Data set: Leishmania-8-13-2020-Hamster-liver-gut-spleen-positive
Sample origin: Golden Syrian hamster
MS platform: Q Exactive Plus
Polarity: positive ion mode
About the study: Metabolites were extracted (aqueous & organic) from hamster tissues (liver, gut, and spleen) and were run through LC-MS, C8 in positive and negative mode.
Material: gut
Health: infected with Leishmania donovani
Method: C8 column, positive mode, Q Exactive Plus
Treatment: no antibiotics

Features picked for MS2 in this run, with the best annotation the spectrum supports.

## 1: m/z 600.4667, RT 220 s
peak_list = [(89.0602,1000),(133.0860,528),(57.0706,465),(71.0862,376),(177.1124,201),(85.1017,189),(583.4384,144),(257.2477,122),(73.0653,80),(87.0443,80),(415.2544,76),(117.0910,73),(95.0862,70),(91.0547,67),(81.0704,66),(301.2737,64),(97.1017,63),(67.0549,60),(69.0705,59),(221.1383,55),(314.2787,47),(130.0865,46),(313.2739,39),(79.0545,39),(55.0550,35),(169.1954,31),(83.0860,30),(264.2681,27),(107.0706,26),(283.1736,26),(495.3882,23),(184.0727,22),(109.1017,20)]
[M+NH4]+ of C30H62O10. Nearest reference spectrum Polidocanol, CCCCCCCCCCCCOCCOCCOCCOCCOCCOCCOCCOCCOCCO; the fit is partial, so an isomer is as likely. Chain, branch and double-bond positions are not determined. (Organooxygen compounds).
Annotated peaks: 415.2544 C18H39O10+ | 301.2737 C18H37O3+ | 257.2477 C16H33O2+ | 221.1383 C10H21O5+ | 177.1124 C8H17O4+ | 169.1954 C12H25+ | 133.0860 C6H13O3+ | 117.0910 C6H13O2+ | 107.0706 C4H11O3+ | 97.1017 C7H13+ | 89.0602 C4H9O2+ | 87.0443 C4H7O2+ | 85.1017 C6H13+ | 83.0860 C6H11+ | 73.0653 C4H9O+ | 71.0862 C5H11+ | 69.0705 C5H9+ | 57.0706 C4H9+ | 55.0550 C4H7+

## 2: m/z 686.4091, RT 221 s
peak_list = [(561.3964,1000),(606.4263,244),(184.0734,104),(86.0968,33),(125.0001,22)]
No annotation.

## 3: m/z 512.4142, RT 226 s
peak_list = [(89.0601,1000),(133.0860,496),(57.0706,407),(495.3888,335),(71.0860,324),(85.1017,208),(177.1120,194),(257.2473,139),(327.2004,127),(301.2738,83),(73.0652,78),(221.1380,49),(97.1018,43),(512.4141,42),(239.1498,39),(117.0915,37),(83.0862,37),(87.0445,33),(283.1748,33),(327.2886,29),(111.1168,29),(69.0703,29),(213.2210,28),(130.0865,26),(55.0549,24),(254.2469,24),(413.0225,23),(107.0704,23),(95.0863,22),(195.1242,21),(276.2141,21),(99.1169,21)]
Composition C26H58NO8+; not identified further. Class: Organooxygen compounds.
Annotated peaks: 512.4141 C26H58NO8+ (precursor) | 495.3888 C26H55O8+ (NH3 lost) | 327.2004 C14H31O8+ | 257.2473 C16H33O2+ | 221.1380 C10H21O5+ | 177.1120 C8H17O4+ | 133.0860 C6H13O3+ | 97.1018 C7H13+ | 89.0601 C4H9O2+ | 85.1017 C6H13+ | 73.0652 C4H9O+ | 71.0860 C5H11+ | 57.0706 C4H9+

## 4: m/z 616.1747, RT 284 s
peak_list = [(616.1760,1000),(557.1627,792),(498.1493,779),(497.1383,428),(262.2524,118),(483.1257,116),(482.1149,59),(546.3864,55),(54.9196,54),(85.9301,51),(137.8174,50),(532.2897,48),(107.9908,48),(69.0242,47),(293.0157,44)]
Unknown.
